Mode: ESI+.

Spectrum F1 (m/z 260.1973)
strong (>30%): 84.0810 [C5H10N+] 260.1972 [precursor]
medium (5-30%): 129.1024 [C6H13N2O+] 147.1130 [C6H15N2O2+] 243.1706 [C12H23N2O3+ (loss of NH3)]
weak (<5%): 86.0966 [C5H12N+] 101.1074 [C5H13N2+] 130.0864 [C6H12NO2+]
Identity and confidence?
H-Lys-Leu-OH, C12H25N3O3, [M+H]+, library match (level 2). SMILES CC(C)CC(NC(=O)C(N)CCCCN)C(=O)O Ambiguous: Lysyl-Isoleucine (CCC(C)C(NC(=O)C(N)CCCCN)C(=O)O) fits too. Retention 1.5 min.

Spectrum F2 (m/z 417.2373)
strong (>30%): 84.0810 [C5H10N+] 129.1024 [C6H13N2O+]
medium (5-30%): 86.0966 [C5H12N+] 88.0394 [C3H6NO2+] 147.1129 [C6H15N2O2+] 217.1187 [C9H17N2O4+] 226.1187 [C10H16N3O3+] 260.1974 [C12H26N3O3+] 268.1293 [C12H18N3O4+] 304.1505 [C12H22N3O6+] 399.2236 [C18H31N4O6+ (loss of H2O)] 417.2373 [precursor]
weak (<5%): 130.0500 130.0865 199.1808 243.1706 [C12H23N2O3+] 286.1399 [C12H20N3O5+]
Best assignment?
Likely formula C18H32N4O7 ([M+H]+, ion C18H33N4O7+). Retention 1.5 min.

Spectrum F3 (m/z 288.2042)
strong (>30%): 175.1195 [C6H15N4O2+] 288.2036 [precursor]
medium (5-30%): 84.0810 [C5H10N+] 86.0967 [C5H12N+] 112.0872 [C5H10N3+] 129.1024 [C6H13N2O+] 158.0929 [C6H12N3O2+] 229.1549 [C11H21N2O3+ (loss of CH5N3)] 271.1774 [C12H23N4O3+ (loss of NH3)]
weak (<5%): 84.0447 [C4H6NO+] 115.0868 [C5H11N2O+] 116.0711 [C5H10NO2+] 130.0867 [C6H12NO2+] 132.1023 [C6H14NO2+] 143.1180 [C7H15N2O+] 157.1089 [C6H13N4O+] 172.1080 228.1704 [C11H22N3O2+ (loss of CH4N2O)]
What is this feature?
C12H25N5O3, [M+H]+: isoleucylarginine or an isomer (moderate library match). CCC(C)C(N)C(=O)NC(CCCN=C(N)N)C(=O)O. Compound class: Organic acids and derivatives / Carboxylic acids and derivatives. Retention 1.5 min.

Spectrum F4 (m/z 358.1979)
strong (>30%): 86.0966 [C5H12N+] 132.1020 [C6H14NO2+] 181.0973 [C9H13N2O2+] 209.0923 [C10H13N2O3+]
medium (5-30%): 84.0446 [C4H6NO+] 84.0812 [C5H10N+] 102.0550 [C4H8NO2+] 116.0707 [C5H10NO2+] 129.1025 [C6H13N2O+] 141.1022 [C7H13N2O+] 199.1078 [C9H15N2O3+] 211.1072 [C10H15N2O3+] 229.1548 [C11H21N2O3+] 230.1584 245.1130 [C10H17N2O5+] 259.1293 [C11H19N2O5+ (loss of C5H9NO)] 340.1878 [C16H26N3O5+ (loss of H2O)] 358.1984 [precursor]
What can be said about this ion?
Likely formula C16H27N3O6 ([M+H]+, ion C16H28N3O6+). Likely class: Carboxylic acids and derivatives. Retention 1.5 min.

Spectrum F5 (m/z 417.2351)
strong (>30%): 84.0810 [C5H10N+] 129.1024 [C6H13N2O+]
medium (5-30%): 86.0966 [C5H12N+] 88.0395 [C3H6NO2+] 147.1130 [C6H15N2O2+] 217.1189 [C9H17N2O4+] 226.1190 [C10H16N3O3+] 260.1975 [C12H26N3O3+] 268.1296 [C12H18N3O4+] 304.1507 [C12H22N3O6+] 399.2241 [C18H31N4O6+ (loss of H2O)] 417.2354 [precursor]
weak (<5%): 130.0499 130.0864 243.1710 [C12H23N2O3+] 286.1394
Identity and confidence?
Likely formula C18H32N4O7 ([M+H]+, ion C18H33N4O7+). Likely class: Polypeptides. Retention 1.5 min.

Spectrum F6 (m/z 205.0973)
strong (>30%): 146.0602 [C9H8NO+ (loss of C2H5NO)] 188.0709 [C11H10NO2+ (loss of NH3)]
medium (5-30%): 118.0652 [C8H8N+ (loss of C3H5NO2)] 132.0809 [C9H10N+ (loss of C2H3NO2)] 144.0810 [C10H10N+ (loss of CH3NO2)] 159.0919 [C10H11N2+ (loss of CH2O2)]
weak (<5%): 170.0604 [C11H8NO+ (loss of H2O + NH3)]
Identity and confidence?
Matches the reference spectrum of Tryptophan. Formula C11H12N2O2, ion [M+H]+, structure NC(Cc1c[nH]c2ccccc12)C(=O)O. Ambiguous: O=C(O)CNCc1c[nH]c2ccccc12 fits too. Compound class: Organoheterocyclic compounds > Indoles and derivatives. Retention 1.6 min.

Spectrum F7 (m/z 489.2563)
strong (>30%): 86.0966 [C5H12N+] 148.0606 [C5H10NO4+] 215.1394 [C10H19N2O3+] 243.1343 [C11H19N2O4+] 247.1293 [C10H19N2O5+]
medium (5-30%): 84.0446 [C4H6NO+] 102.0551 [C4H8NO2+] 129.0660 [C5H9N2O2+] 130.0500 [C5H8NO3+] 170.1178 [C9H16NO2+] 197.1286 [C10H17N2O2+] 201.1237 [C9H17N2O3+] 225.1238 [C11H17N2O3+] 229.1185 [C10H17N2O4+] 261.1452 [C11H21N2O5+] 296.1974 [C15H26N3O3+] 324.1920 [C16H26N3O4+] 342.2032 [C16H28N3O5+]
Annotation?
Likely formula C21H36N4O9 ([M+H]+, ion C21H37N4O9+). Retention 1.6 min.

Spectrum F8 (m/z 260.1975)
strong (>30%): 84.0810 [C5H10N+] 129.1023 [C6H13N2O+] 260.1972 [precursor]
medium (5-30%): 86.0967 [C5H12N+] 101.1075 [C5H13N2+] 130.0864 [C6H12NO2+] 147.1129 [C6H15N2O2+] 170.0602 243.1704 [C12H23N2O3+ (loss of NH3)]
weak (<5%): 84.0446 [C4H6NO+] 130.0502 [C5H8NO3+]
What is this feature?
Level 2: H-Lys-Leu-OH | C12H25N3O3 | [M+H]+ | CC(C)CC(NC(=O)C(N)CCCCN)C(=O)O Alternative with the same formula: Lysyl-Isoleucine (CCC(C)C(NC(=O)C(N)CCCCN)C(=O)O). (Organic acids and derivatives > Carboxylic acids and derivatives). Retention 1.6 min.

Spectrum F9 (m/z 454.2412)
strong (>30%): 110.0714 [C5H8N3+] 252.1095 [C10H14N5O3+] 454.2365 [precursor]
medium (5-30%): 140.0684 200.1398 [C9H18N3O2+] 207.0878 [C9H11N4O2+] 228.1352 [C10H18N3O3+] 235.0824 [C10H11N4O3+] 347.1838 [C16H23N6O3+] 365.1931 [C16H25N6O4+ (loss of C3H7NO2)] 437.2148 [C19H29N6O6+ (loss of NH3)]
weak (<5%): 86.0967 [C5H12N+] 190.0614 224.1147 234.0966 424.2180
Which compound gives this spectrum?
Likely formula C19H31N7O6 ([M+H]+, ion C19H32N7O6+). Likely class: Polypeptides. Retention 1.6 min.
Possible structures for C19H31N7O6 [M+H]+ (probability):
- CC(C)CC(NC(=O)C(CC(N)=O)NC(=O)C(N)Cc1cnc[nH]1)C(=O)NC(C)C(=O)O (in silico) 16%
- CCC(C)C(NC(=O)C(CC(N)=O)NC(=O)C(N)Cc1cnc[nH]1)C(=O)NC(C)C(=O)O (in silico) 6%
- not listed 78%

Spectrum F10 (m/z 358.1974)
strong (>30%): 86.0966 [C5H12N+] 132.1021 [C6H14NO2+] 181.0973 [C9H13N2O2+] 209.0923 [C10H13N2O3+] 259.1291 [C11H19N2O5+ (loss of C5H9NO)]
medium (5-30%): 84.0446 [C4H6NO+] 84.0809 [C5H10N+] 102.0551 [C4H8NO2+] 116.0708 [C5H10NO2+] 129.1026 [C6H13N2O+] 162.0760 [C6H12NO4+] 169.1336 [C9H17N2O+] 197.1286 [C10H17N2O2+] 199.1082 [C9H15N2O3+] 215.1395 [C10H19N2O3+] 229.1552 [C11H21N2O3+] 340.1844 358.1997 [precursor]
Which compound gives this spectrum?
Likely formula C16H27N3O6 ([M+H]+, ion C16H28N3O6+). Likely class: Carboxylic acids and derivatives. Retention 1.6 min.

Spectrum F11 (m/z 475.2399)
strong (>30%): 86.0966 [C5H12N+] 201.1238 [C9H17N2O3+] 215.1394 [C10H19N2O3+] 233.1141 [C9H17N2O5+] 243.1344 [C11H19N2O4+] 247.1297 [C10H19N2O5+]
medium (5-30%): 84.0811 [C5H10N+] 102.0551 [C4H8NO2+] 129.0659 [C5H9N2O2+] 129.1026 [C6H13N2O+] 148.0604 [C5H10NO4+] 183.1131 [C9H15N2O2+] 187.1084 [C8H15N2O3+] 197.1282 [C10H17N2O2+] 199.1802 [C11H23N2O+] 215.1038 [C9H15N2O4+] 229.1179 [C10H17N2O4+] 231.0972 [C9H15N2O5+]
Annotation?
Likely formula C20H34N4O9 ([M+H]+, ion C20H35N4O9+). Likely class: Polypeptides. Retention 1.7 min.

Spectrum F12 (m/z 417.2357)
strong (>30%): 84.0810 [C5H10N+] 129.1024 [C6H13N2O+]
medium (5-30%): 86.0966 [C5H12N+] 88.0395 [C3H6NO2+] 217.1189 [C9H17N2O4+] 226.1191 [C10H16N3O3+] 260.1973 [C12H26N3O3+] 268.1295 [C12H18N3O4+] 304.1544 [C17H22NO4+] 399.2254 [C18H31N4O6+ (loss of H2O)] 417.2374 [precursor]
weak (<5%): 130.0500 [C5H8NO3+] 130.0867 147.1130 [C6H15N2O2+] 229.1552 [C11H21N2O3+] 231.1343 243.1702 286.1396
Identity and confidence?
Likely formula C18H32N4O7 ([M+H]+, ion C18H33N4O7+). Likely class: Polypeptides. Retention 1.7 min.

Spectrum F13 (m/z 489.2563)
strong (>30%): 86.0966 [C5H12N+] 148.0606 [C5H10NO4+] 215.1395 [C10H19N2O3+] 243.1343 [C11H19N2O4+] 247.1292 [C10H19N2O5+]
medium (5-30%): 84.0445 [C4H6NO+] 102.0551 [C4H8NO2+] 130.0502 [C5H8NO3+] 183.1136 [C9H15N2O2+] 197.1289 [C10H17N2O2+] 201.1234 [C9H17N2O3+] 229.1185 [C10H17N2O4+] 261.1446 [C11H21N2O5+] 342.2020 [C16H28N3O5+] 489.2570 [precursor]
weak (<5%): 129.1025 211.1083
What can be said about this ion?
Likely formula C21H36N4O9 ([M+H]+, ion C21H37N4O9+). Likely class: Polypeptides. Retention 1.8 min.

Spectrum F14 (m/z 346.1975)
strong (>30%): 86.0966 [C5H12N+] 187.1080 [C8H15N2O3+] 201.1236 [C9H17N2O3+]
medium (5-30%): 88.0395 [C3H6NO2+] 132.1020 [C6H14NO2+] 141.1022 [C7H13N2O+] 142.0864 [C7H12NO2+] 143.1181 [C7H15N2O+] 144.0655 [C6H10NO3+] 156.1020 [C8H14NO2+] 157.1336 [C8H17N2O+] 162.0765 [C6H12NO4+] 183.1131 [C9H15N2O2+] 189.1235 [C8H17N2O3+] 215.1036 [C9H15N2O4+] 215.1391 [C10H19N2O3+] 229.1185 [C10H17N2O4+] 247.1292 [C10H19N2O5+ (loss of C5H9NO)]
What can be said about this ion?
Likely formula C15H27N3O6 ([M+H]+, ion C15H28N3O6+). Likely class: Polypeptides. Retention 1.9 min.
Possible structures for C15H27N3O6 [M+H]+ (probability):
- Val-Asp-Ile, CCC(C)C(NC(=O)C(CC(=O)O)NC(=O)C(N)C(C)C)C(=O)O 6%
- Asp-Val-Ile, CCC(C)C(NC(=O)C(NC(=O)C(N)CC(=O)O)C(C)C)C(=O)O 4%
- Leu-Asp-Val, CC(C)CC(N)C(=O)NC(CC(=O)O)C(=O)NC(C(=O)O)C(C)C 4%
- Val-Asp-Leu, CC(C)CC(NC(=O)C(CC(=O)O)NC(=O)C(N)C(C)C)C(=O)O 3%
- Asp-Val-Leu, CC(C)CC(NC(=O)C(NC(=O)C(N)CC(=O)O)C(C)C)C(=O)O 3%
- not listed 80%

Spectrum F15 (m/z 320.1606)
strong (>30%): 173.0923 [C7H13N2O3+]
medium (5-30%): 86.0966 [C5H12N+] 120.0809 [C8H10N+] 143.1180 [C7H15N2O+] 159.0919 [C10H11N2+] 188.0708 [C11H10NO2+] 205.0973 [C11H13N2O2+] 217.1339 [C13H17N2O+] 245.1286 [C14H17N2O2+ (loss of C2H5NO2)] 274.1188 [C14H16N3O3+ (loss of C2H6O)] 320.1609 [precursor]
weak (<5%): 127.0865 130.0652 [C9H8N+] 132.0810 [C9H10N+] 143.0452 [C5H7N2O3+] 146.0598 150.0586 155.0817
Best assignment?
Best ion formula, uncertain: C16H22N3O4+. Retention 2.0 min.
Possible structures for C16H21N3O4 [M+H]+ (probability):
- Pro-Gly-Phe, O=C(CNC(=O)C1CCCN1)NC(Cc1ccccc1)C(=O)O 14%
- not listed 86%

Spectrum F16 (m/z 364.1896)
strong (>30%): 86.0966 [C5H12N+] 116.0707 [C5H10NO2+] 171.1127 [C8H15N2O2+] 187.1441 [C9H19N2O2+] 221.1285 [C12H17N2O2+] 251.1117 263.1392 [C14H19N2O3+] 364.1904 [precursor]
medium (5-30%): 84.0811 [C5H10N+] 101.0710 [C4H9N2O+] 120.0807 [C8H10N+] 166.0862 [C9H12NO2+] 199.1070 [C9H15N2O3+] 215.1396 [C10H19N2O3+] 217.1168 217.1320 234.0847 249.1237 [C13H17N2O3+]
Best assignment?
Likely formula C15H29N3O5S ([M+H]+, ion C15H30N3O5S+). Likely class: Polypeptides. Retention 2.0 min.

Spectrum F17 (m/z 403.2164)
strong (>30%): 86.0966 [C5H12N+] 129.1023 [C6H13N2O+] 157.0974 [C7H13N2O2+] 201.1235 [C9H17N2O3+] 247.1290 [C10H19N2O5+]
medium (5-30%): 88.0394 [C3H6NO2+] 132.1020 [C6H14NO2+] 141.1024 [C7H13N2O+] 143.1180 [C7H15N2O+] 166.0867 [C9H12NO2+] 187.1081 [C8H15N2O3+] 212.0915 [C10H14NO4+] 215.1023 [C9H15N2O4+] 229.1183 [C10H17N2O4+] 233.1137 [C9H17N2O5+] 272.1241 [C11H18N3O5+]
weak (<5%): 171.1129 [C8H15N2O2+] 183.1126 [C9H15N2O2+]
What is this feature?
Likely formula C17H30N4O7 ([M+H]+, ion C17H31N4O7+). Likely class: Polypeptides. Retention 2.1 min.

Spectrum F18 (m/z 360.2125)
strong (>30%): 86.0966 [C5H12N+] 116.0707 [C5H10NO2+] 201.1234 [C9H17N2O3+] 217.1339 [C13H17N2O+] 229.1185 [C10H17N2O4+] 243.1342 [C11H19N2O4+] 245.1296 [C14H17N2O2+] 263.1392 [C14H19N2O3+ (loss of C2H11NO3)]
medium (5-30%): 84.0445 [C4H6NO+] 102.0550 [C4H8NO2+] 120.0809 [C8H10N+] 126.0551 [C6H8NO2+] 132.1019 [C6H14NO2+] 136.0757 [C8H10NO+] 183.1129 [C9H15N2O2+] 197.1286 [C10H17N2O2+] 247.1105 247.1303
Best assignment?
Likely formula C16H29N3O6 ([M+H]+, ion C16H30N3O6+). Retention 2.1 min.

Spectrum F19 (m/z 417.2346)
strong (>30%): 86.0966 [C5H12N+]
medium (5-30%): 129.1022 [C6H13N2O+] 132.1020 [C6H14NO2+] 143.1179 [C7H15N2O+] 157.1334 [C8H17N2O+] 171.1123 [C8H15N2O2+] 183.1132 [C9H15N2O2+] 187.1083 [C8H15N2O3+] 189.1234 [C8H17N2O3+] 197.1285 [C10H17N2O2+] 201.1233 [C9H17N2O3+] 215.1389 [C10H19N2O3+] 229.1186 [C10H17N2O4+] 240.1350 [C11H18N3O3+] 247.1290 [C10H19N2O5+] 286.1405 [C12H20N3O5+] 304.1523 417.2358 [precursor]
What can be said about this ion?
Likely formula C18H32N4O7 ([M+H]+, ion C18H33N4O7+). Likely class: Polypeptides. Retention 2.1 min.

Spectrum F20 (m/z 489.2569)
strong (>30%): 86.0966 [C5H12N+] 201.1234 [C9H17N2O3+] 243.1343 [C11H19N2O4+]
medium (5-30%): 84.0445 [C4H6NO+] 102.0552 [C4H8NO2+] 129.1024 [C6H13N2O+] 132.1018 [C6H14NO2+] 148.0606 [C5H10NO4+] 183.1132 [C9H15N2O2+] 197.1285 [C10H17N2O2+] 215.1387 [C10H19N2O3+] 229.1188 [C10H17N2O4+] 247.1297 [C10H19N2O5+] 261.1451 [C11H21N2O5+] 358.1620 [C15H24N3O7+]
weak (<5%): 84.0810 162.0765 297.1800 [C15H25N2O4+]
What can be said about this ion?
Likely formula C21H36N4O9 ([M+H]+, ion C21H37N4O9+). Retention 2.2 min.

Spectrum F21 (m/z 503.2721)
strong (>30%): 86.0966 [C5H12N+] 144.0657 [C6H10NO3+] 162.0762 [C6H12NO4+] 215.1394 [C10H19N2O3+] 243.1343 [C11H19N2O4+] 261.1449 [C11H21N2O5+]
medium (5-30%): 84.0445 [C4H6NO+] 102.0550 [C4H8NO2+] 183.1124 [C9H15N2O2+] 201.1235 [C9H17N2O3+] 229.1177 [C10H17N2O4+] 275.1595 [C12H23N2O5+] 342.2041 356.1411
weak (<5%): 84.0809 [C5H10N+] 129.1026 [C6H13N2O+] 197.1277 211.1076
Which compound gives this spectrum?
Likely formula C22H38N4O9 ([M+H]+, ion C22H39N4O9+). Likely class: Polypeptides. Retention 2.3 min.

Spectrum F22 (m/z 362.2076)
strong (>30%): 120.0809 [C8H10N+] 217.1339 [C13H17N2O+] 263.1392 [C14H19N2O3+ (loss of C5H9NO)]
medium (5-30%): 86.0966 [C5H12N+] 116.0708 [C5H10NO2+] 169.1336 [C9H17N2O+] 197.1282 [C10H17N2O2+] 219.1501 [C13H19N2O+] 245.1287 [C14H17N2O2+] 265.1547 [C14H21N2O3+ (loss of C5H7NO)] 362.2076 [precursor]
weak (<5%): 84.0809 87.0998 166.0863
Identity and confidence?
Likely formula C19H27N3O4 ([M+H]+, ion C19H28N3O4+). Retention 2.3 min.

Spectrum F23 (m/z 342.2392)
strong (>30%): 229.1549 [C11H21N2O3+]
medium (5-30%): 86.0965 [C5H12N+] 183.1493 [C10H19N2O+] 211.1442 [C11H19N2O2+] 342.2386 [precursor]
What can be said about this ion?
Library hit: diprotin A; C17H31N3O4; [M+H]+; CCC(C)C(N)C(=O)N1CCCC1C(=O)NC(C(=O)O)C(C)CC. Stereochemistry is not determined. Belongs to Organic acids and derivatives > Carboxylic acids and derivatives. Retention 2.4 min.

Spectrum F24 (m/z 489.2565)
strong (>30%): 86.0966 [C5H12N+] 197.1284 [C10H17N2O2+] 215.1393 [C10H19N2O3+] 247.1292 [C10H19N2O5+]
medium (5-30%): 84.0446 [C4H6NO+] 88.0395 [C3H6NO2+] 102.0550 [C4H8NO2+] 129.0659 [C5H9N2O2+] 132.1020 [C6H14NO2+] 170.1177 [C9H16NO2+] 201.1234 [C9H17N2O3+] 212.0919 [C10H14NO4+] 217.0818 [C8H13N2O5+] 225.1236 [C11H17N2O3+] 229.1186 [C10H17N2O4+] 243.1336 [C11H19N2O4+] 245.0777 [C9H13N2O6+] 340.1507 [C15H22N3O6+]
Which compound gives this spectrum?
Likely formula C21H36N4O9 ([M+H]+, ion C21H37N4O9+). Likely class: Polypeptides. Retention 2.4 min.

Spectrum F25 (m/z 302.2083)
strong (>30%): 86.0966 [C5H12N+] 143.1180 [C7H15N2O+]
medium (5-30%): 132.1020 [C6H14NO2+] 171.1129 [C8H15N2O2+]
weak (<5%): 84.0811 [C5H10N+]
What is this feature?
Likely formula C14H27N3O4 ([M+H]+, ion C14H28N3O4+). Retention 2.5 min.
Possible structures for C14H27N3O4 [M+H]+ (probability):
- Gly-Ile-Ile, CCC(C)C(NC(=O)C(NC(=O)CN)C(C)CC)C(=O)O 17%
- Gly-Leu-Ile, CCC(C)C(NC(=O)C(CC(C)C)NC(=O)CN)C(=O)O 5%
- Gly-Ile-Leu, CCC(C)C(NC(=O)CN)C(=O)NC(CC(C)C)C(=O)O 4%
- not listed 74%

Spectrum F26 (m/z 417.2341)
strong (>30%): 86.0966 [C5H12N+] 143.1180 [C7H15N2O+] 171.1129 [C8H15N2O2+] 201.1234 [C9H17N2O3+] 247.1290 [C10H19N2O5+]
medium (5-30%): 88.0394 [C3H6NO2+] 132.1020 [C6H14NO2+] 141.1023 [C7H13N2O+] 166.0863 [C9H12NO2+] 183.1130 [C9H15N2O2+] 187.1077 [C8H15N2O3+] 189.1232 [C8H17N2O3+] 212.0918 [C10H14NO4+] 229.1186 [C10H17N2O4+] 286.1400 [C12H20N3O5+]
weak (<5%): 75.0557 [C2H7N2O+] 187.1438 399.2233 [C18H31N4O6+ (loss of H2O)]
Best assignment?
Likely formula C18H32N4O7 ([M+H]+, ion C18H33N4O7+). Likely class: Polypeptides. Retention 2.5 min.

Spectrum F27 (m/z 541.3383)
strong (>30%): 86.0966 [C5H12N+] 147.0763 [C5H11N2O3+] 183.1494 [C10H19N2O+] 211.1441 [C11H19N2O2+] 272.1602 [C12H22N3O4+] 357.2135 [C16H29N4O5+]
medium (5-30%): 136.0753 [C8H10NO+] 155.0817 [C7H11N2O2+] 157.1339 [C8H17N2O+] 185.1286 [C9H17N2O2+] 260.1607 [C11H22N3O4+] 282.1820 [C14H24N3O3+]
weak (<5%): 87.0554 [C3H7N2O+] 89.9615 102.0558 [C4H8NO2+] 153.0134 405.6863 457.0877
What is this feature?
Likely formula C25H44N6O7 ([M+H]+, ion C25H45N6O7+). Retention 2.5 min.

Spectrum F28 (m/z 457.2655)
strong (>30%): 86.0966 [C5H12N+] 229.1549 [C11H21N2O3+]
medium (5-30%): 116.0708 [C5H10NO2+] 129.1021 [C6H13N2O+] 183.1492 [C10H19N2O+] 185.0921 [C8H13N2O3+] 201.1234 [C9H17N2O3+] 211.1445 [C11H19N2O2+] 213.0873 [C9H13N2O4+] 229.1183 [C10H17N2O4+] 261.1267 326.1721 [C15H24N3O5+]
weak (<5%): 84.0809 [C5H10N+] 104.0528 127.0869 141.1024 155.0816 [C7H11N2O2+] 457.2620 [precursor]
What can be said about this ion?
Likely formula C21H36N4O7 ([M+H]+, ion C21H37N4O7+). Likely class: Polypeptides. Retention 2.5 min.

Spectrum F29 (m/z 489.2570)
strong (>30%): 86.0966 [C5H12N+] 197.1287 [C10H17N2O2+] 201.1233 [C9H17N2O3+] 243.1341 [C11H19N2O4+] 489.2564 [precursor]
medium (5-30%): 82.0798 84.0445 [C4H6NO+] 88.0394 [C3H6NO2+] 102.0550 [C4H8NO2+] 129.1021 [C6H13N2O+] 132.1018 [C6H14NO2+] 141.1021 [C7H13N2O+] 183.1135 [C9H15N2O2+] 215.1397 [C10H19N2O3+] 225.1234 [C11H17N2O3+] 229.1183 [C10H17N2O4+] 247.1289 [C10H19N2O5+] 424.8559
What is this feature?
Likely formula C21H36N4O9 ([M+H]+, ion C21H37N4O9+). Likely class: Polypeptides. Retention 2.5 min.

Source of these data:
Organism: Bacillus subtilis
Mass spectrometer: Q Exactive
Study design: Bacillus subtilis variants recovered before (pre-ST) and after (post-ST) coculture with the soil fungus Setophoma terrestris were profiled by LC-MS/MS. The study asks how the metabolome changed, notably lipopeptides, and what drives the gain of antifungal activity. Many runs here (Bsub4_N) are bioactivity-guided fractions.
Title: Bacillus-Fungus interaction IV
